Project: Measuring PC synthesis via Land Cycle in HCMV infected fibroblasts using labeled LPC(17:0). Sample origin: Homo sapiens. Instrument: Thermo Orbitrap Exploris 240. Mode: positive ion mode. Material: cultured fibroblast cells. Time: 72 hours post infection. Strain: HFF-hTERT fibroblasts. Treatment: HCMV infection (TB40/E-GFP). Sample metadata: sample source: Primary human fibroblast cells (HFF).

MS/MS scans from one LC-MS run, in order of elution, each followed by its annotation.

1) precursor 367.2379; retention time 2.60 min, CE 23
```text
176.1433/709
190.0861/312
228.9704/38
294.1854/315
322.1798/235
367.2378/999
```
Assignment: Main product ions: 322.1798 C21H24NO2+, 294.1854 C20H24NO+, 190.0861 C11H12NO2+, 176.1433 C12H18N+. [M+H]+ of C23H30N2O2: 2-Benzyl-2-dimethylamino-1-(4-morpholinophenyl)-1-butanone, CCC(Cc1ccccc1)(C(=O)c1ccc(N2CCOCC2)cc1)N(C)C. Likely class: Oxazinanes. Estimated probability 0.93.
Candidates for C23H30N2O2 [M+H]+, with the chance of each: 2-Benzyl-2-dimethylamino-1-(4-morpholinophenyl)-1-butanone, CCC(Cc1ccccc1)(C(=O)c1ccc(N2CCOCC2)cc1)N(C)C 0.93; something else 0.07

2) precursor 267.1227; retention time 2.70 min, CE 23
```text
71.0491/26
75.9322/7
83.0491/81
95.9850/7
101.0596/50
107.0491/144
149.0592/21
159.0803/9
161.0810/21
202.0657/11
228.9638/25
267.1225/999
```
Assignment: Main product ions: 107.0491 C7H7O+, 101.0596 C5H9O2+, 83.0491 C5H7O+, 71.0491 C4H7O+. Composition C14H19O5+; not identified further. Estimated probability 0.99.

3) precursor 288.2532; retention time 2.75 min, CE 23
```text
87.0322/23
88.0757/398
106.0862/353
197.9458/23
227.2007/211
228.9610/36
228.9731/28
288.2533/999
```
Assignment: Assigned ions: 227.2007 C14H27O2+, 106.0862 C4H12NO2+, 88.0757 C4H10NO+. Lauryl diethanolamide, CCCCCCCCCCCC(=O)N(CCO)CCO or a close isomer (C16H33NO3, [M+H]+). Likely class: Fatty Acyls. Estimated probability 0.98.
Candidates for C16H33NO3 [M+H]+, with the chance of each: Lauryl diethanolamide, CCCCCCCCCCCC(=O)N(CCO)CCO 0.16; something else 0.84

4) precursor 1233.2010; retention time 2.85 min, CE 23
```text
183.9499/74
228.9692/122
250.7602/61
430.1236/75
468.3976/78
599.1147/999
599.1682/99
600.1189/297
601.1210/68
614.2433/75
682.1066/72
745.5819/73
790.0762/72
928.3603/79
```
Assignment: Unknown.

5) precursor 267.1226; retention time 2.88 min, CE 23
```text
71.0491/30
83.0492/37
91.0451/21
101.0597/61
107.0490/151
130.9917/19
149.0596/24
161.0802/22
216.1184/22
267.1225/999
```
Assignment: Fragments: 107.0490 C7H7O+, 101.0597 C5H9O2+. Composition C14H19O5+; not identified further. Estimated probability 0.99.

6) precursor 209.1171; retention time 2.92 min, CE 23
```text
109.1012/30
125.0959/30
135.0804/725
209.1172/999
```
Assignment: Assigned ions: 135.0804 C9H11O+, 125.0959 C8H13O+, 109.1012 C8H13+. Composition C12H17O3+; not identified further. Estimated probability 0.99.

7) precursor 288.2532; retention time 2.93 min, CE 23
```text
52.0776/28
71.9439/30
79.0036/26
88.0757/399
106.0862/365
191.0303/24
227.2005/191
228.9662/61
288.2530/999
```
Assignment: Peaks explained: 227.2005 C14H27O2+, 106.0862 C4H12NO2+, 88.0757 C4H10NO+. Lauryl diethanolamide, CCCCCCCCCCCC(=O)N(CCO)CCO or a close isomer (C16H33NO3, [M+H]+). Likely class: Fatty Acyls. Estimated probability 0.97.
Candidates for C16H33NO3 [M+H]+, with the chance of each: Lauryl diethanolamide, CCCCCCCCCCCC(=O)N(CCO)CCO 0.16; something else 0.84

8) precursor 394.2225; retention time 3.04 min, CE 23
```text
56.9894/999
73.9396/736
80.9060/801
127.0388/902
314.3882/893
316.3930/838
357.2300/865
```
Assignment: Unknown.

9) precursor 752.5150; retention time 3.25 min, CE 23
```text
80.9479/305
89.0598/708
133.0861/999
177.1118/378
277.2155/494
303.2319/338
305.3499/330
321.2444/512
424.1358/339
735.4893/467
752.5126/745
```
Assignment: Main product ions: 133.0861 C6H13O3+, 89.0598 C4H9O2+. Composition C38H74NO13+; not identified further. Estimated probability 0.97.

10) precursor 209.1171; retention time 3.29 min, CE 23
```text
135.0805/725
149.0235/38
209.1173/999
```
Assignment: Composition C12H17O3+; not identified further. Estimated probability 0.98.

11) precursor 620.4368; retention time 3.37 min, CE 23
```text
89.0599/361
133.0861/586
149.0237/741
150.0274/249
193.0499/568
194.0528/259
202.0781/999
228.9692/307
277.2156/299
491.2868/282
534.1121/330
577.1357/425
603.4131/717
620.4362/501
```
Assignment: Fragments: 277.2156 C18H29O2+, 193.0499 C10H9O4+, 149.0237 C8H5O3+, 133.0861 C6H13O3+, 89.0599 C4H9O2+. Likely formula C32H58O10 ([M+NH4]+, ion C32H62NO10+). Likely class: Benzene and substituted derivatives. Estimated probability 0.94.
Candidates for C32H58O10 [M+NH4]+, with the chance of each: Igepal CA, CC(C)(C)CC(C)(C)c1ccc(OCCOCCOCCOCCOCCOCCOCCOCCOCCO)cc1 0.49; CCCCCCCCc1ccc(OCCOCCOCCOCCOCCOCCOCCOCCOCCO)cc1 0.13; something else 0.38

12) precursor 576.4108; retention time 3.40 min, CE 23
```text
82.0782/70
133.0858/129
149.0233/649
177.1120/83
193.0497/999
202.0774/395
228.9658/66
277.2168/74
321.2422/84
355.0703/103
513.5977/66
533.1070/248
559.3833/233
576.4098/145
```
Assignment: Main product ions: 559.3833 C30H55O9+, 277.2168 C18H29O2+, 193.0497 C10H9O4+, 177.1120 C8H17O4+, 149.0233 C8H5O3+, 133.0858 C6H13O3+. Likely formula C30H54O9 ([M+NH4]+, ion C30H58NO9+). Likely class: Benzene and substituted derivatives. Estimated probability 0.94.
Candidates for C30H54O9 [M+NH4]+, with the chance of each: Anapoe-X-114, CC(C)(C)CC(C)(C)c1ccc(OCCOCCOCCOCCOCCOCCOCCOCCO)cc1 0.48; CCCCCCCCc1ccc(OCCOCCOCCOCCOCCOCCOCCOCCO)cc1 0.04; something else 0.48

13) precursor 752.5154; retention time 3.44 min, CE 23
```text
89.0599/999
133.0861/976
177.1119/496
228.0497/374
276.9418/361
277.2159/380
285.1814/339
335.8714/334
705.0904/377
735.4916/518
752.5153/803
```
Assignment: Peaks explained: 177.1119 C8H17O4+, 133.0861 C6H13O3+, 89.0599 C4H9O2+. Composition C38H74NO13+; not identified further. Estimated probability 0.97.

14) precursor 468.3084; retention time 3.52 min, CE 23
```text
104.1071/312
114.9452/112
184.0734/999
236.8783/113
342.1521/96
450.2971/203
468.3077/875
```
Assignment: Fragment formulas: 184.0734 C5H15NO4P+, 104.1071 C5H14NO+. [M+H]+ of LPC 14:0, C22H46NO7P (rule-based lipid annotation).

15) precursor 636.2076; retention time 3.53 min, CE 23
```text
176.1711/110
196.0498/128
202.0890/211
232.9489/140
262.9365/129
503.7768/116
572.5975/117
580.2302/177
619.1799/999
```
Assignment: Fragments: 619.1799 C25H40KO13S+, 202.0890 C9H16NO2S+. The ion is best explained as C25H43KNO13S+.

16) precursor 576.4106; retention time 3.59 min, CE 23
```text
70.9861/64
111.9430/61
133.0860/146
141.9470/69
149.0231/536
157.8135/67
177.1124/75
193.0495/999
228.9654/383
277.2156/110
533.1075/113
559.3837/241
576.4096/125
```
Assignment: Fragments: 559.3837 C30H55O9+, 193.0495 C10H9O4+, 149.0231 C8H5O3+, 133.0860 C6H13O3+. Likely formula C30H54O9 ([M+NH4]+, ion C30H58NO9+). Estimated probability 0.95.
Candidates for C30H54O9 [M+NH4]+, with the chance of each: Anapoe-X-114, CC(C)(C)CC(C)(C)c1ccc(OCCOCCOCCOCCOCCOCCOCCOCCO)cc1 0.48; CCCCCCCCc1ccc(OCCOCCOCCOCCOCCOCCOCCOCCO)cc1 0.04; something else 0.48

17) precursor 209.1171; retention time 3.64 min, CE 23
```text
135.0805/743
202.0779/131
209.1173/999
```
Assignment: Composition C12H17O3+; not identified further. Estimated probability 0.94.
Candidates for C12H16O3 [M+H]+, with the chance of each: ethyl 2-(4-methoxyphenyl)propanoate, CCOC(=O)C(C)c1ccc(OC)cc1 0.14; something else 0.86

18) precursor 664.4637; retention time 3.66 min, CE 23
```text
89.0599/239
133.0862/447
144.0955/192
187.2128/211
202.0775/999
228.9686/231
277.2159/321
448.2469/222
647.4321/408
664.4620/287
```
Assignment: Main product ions: 277.2159 C18H29O2+, 133.0862 C6H13O3+. Likely formula C34H62O11 ([M+NH4]+, ion C34H66NO11+). Likely class: Benzene and substituted derivatives. Estimated probability 0.90.
Candidates for C34H62O11 [M+NH4]+, with the chance of each: Oxtoxynol-10, CC(C)(C)CC(C)(C)c1ccc(OCCOCCOCCOCCOCCOCCOCCOCCOCCOCCO)cc1 0.50; CCCCCC(C)(C)c1ccc(OCCOCCOCCOCCOCCOCCOCCOCCOCCOCCO)cc1 0.04; something else 0.46

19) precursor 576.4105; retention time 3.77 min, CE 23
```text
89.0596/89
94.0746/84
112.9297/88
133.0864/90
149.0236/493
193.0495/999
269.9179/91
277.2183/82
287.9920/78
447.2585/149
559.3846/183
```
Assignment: Main product ions: 559.3846 C30H55O9+, 447.2585 C22H39O9+, 193.0495 C10H9O4+, 149.0236 C8H5O3+, 133.0864 C6H13O3+, 89.0596 C4H9O2+. Likely formula C30H54O9 ([M+NH4]+, ion C30H58NO9+). Likely class: Benzene and substituted derivatives. Estimated probability 0.96.
Candidates for C30H54O9 [M+NH4]+, with the chance of each: Anapoe-X-114, CC(C)(C)CC(C)(C)c1ccc(OCCOCCOCCOCCOCCOCCOCCOCCO)cc1 0.48; CCCCCCCCc1ccc(OCCOCCOCCOCCOCCOCCOCCOCCO)cc1 0.04; something else 0.48

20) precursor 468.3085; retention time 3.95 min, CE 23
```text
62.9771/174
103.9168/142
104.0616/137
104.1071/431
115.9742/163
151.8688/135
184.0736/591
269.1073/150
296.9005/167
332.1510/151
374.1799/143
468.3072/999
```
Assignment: Main product ions: 184.0736 C5H15NO4P+, 104.1071 C5H14NO+. Lipid: LPC 14:0 (C22H46NO7P, [M+H]+).

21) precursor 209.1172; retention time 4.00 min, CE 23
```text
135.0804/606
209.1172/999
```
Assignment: Composition C12H17O3+; not identified further. Estimated probability 0.97.

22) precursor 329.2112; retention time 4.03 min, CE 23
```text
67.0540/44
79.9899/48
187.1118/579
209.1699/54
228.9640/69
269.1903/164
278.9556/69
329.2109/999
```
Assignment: Peaks explained: 269.1903 C19H25O+, 187.1118 C13H15O+, 67.0540 C5H7+. Likely formula C21H28O3 ([M+H]+, ion C21H29O3+). Likely class: Prenol lipids. Estimated probability 0.93.
Candidates for C21H28O3 [M+H]+, with the chance of each: methyl 7-oxodehydroabietate, COC(=O)C1(C)CCCC2(C)c3ccc(C(C)C)cc3C(=O)CC12 0.36; COC(=O)C1(C)CCCC2(C)c3cc(O)c(C(C)C)cc3C=CC12 0.13; C=C(C)c1cc(O)cc2c1CCC1C(C)(C(=O)OC)CCCC21C 0.06; something else 0.45

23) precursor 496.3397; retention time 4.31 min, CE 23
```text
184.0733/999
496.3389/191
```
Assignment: Composition C24H51NO7P+; not identified further. Likely class: Glycerophospholipids. Estimated probability 0.92.

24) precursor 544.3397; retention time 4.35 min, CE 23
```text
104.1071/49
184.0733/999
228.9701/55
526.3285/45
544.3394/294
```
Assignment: Fragment formulas: 526.3285 C28H49NO6P+, 184.0733 C5H15NO4P+, 104.1071 C5H14NO+. Level 3: LPC 20:4 | C28H50NO7P | [M+H]+.

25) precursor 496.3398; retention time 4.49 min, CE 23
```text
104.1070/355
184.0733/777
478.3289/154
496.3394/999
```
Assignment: Peaks explained: 478.3289 C24H49NO6P+, 184.0733 C5H15NO4P+, 104.1070 C5H14NO+. [M+H]+ of LPC 16:0, C24H50NO7P (rule-based lipid annotation).

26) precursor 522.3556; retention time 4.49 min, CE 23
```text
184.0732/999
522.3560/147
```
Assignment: Composition C26H53NO7P+; not identified further. Likely class: Glycerophospholipids. Estimated probability 1.00.

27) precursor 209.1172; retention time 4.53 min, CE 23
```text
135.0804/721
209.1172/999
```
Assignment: Composition C12H17O3+; not identified further. Estimated probability 0.95.

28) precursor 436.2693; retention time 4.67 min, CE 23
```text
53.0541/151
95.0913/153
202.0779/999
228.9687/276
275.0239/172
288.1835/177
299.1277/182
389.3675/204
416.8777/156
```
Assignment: No annotation.

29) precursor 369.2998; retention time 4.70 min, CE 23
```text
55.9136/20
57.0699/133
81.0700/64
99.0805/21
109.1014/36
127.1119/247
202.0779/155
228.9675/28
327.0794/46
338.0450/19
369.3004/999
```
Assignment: Fragment formulas: 127.1119 C8H15O+, 81.0700 C6H9+, 57.0699 C4H9+. Composition C22H41O4+; not identified further. Likely class: Fatty Acyls. May be an in-source fragment. Estimated probability 1.00.

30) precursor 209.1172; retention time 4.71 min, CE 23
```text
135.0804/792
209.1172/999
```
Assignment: Composition C12H17O3+; not identified further. Estimated probability 0.97.

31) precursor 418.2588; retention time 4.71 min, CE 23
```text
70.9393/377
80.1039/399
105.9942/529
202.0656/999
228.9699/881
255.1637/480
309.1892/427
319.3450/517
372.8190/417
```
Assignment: Unknown.

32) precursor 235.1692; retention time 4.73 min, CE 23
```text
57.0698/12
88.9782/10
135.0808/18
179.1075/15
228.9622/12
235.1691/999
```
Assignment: Fragment formulas: 179.1075 C11H15O2+, 135.0808 C9H11O+. Composition C15H23O2+; not identified further. Estimated probability 0.97.

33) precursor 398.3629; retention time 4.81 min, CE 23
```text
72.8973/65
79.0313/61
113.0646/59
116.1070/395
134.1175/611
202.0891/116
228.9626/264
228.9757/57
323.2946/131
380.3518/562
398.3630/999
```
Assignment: Peaks explained: 380.3518 C24H46NO2+, 134.1175 C6H16NO2+, 116.1070 C6H14NO+. Likely formula C24H47NO3 ([M+H]+, ion C24H48NO3+). Likely class: Fatty Acyls. Estimated probability 0.97.
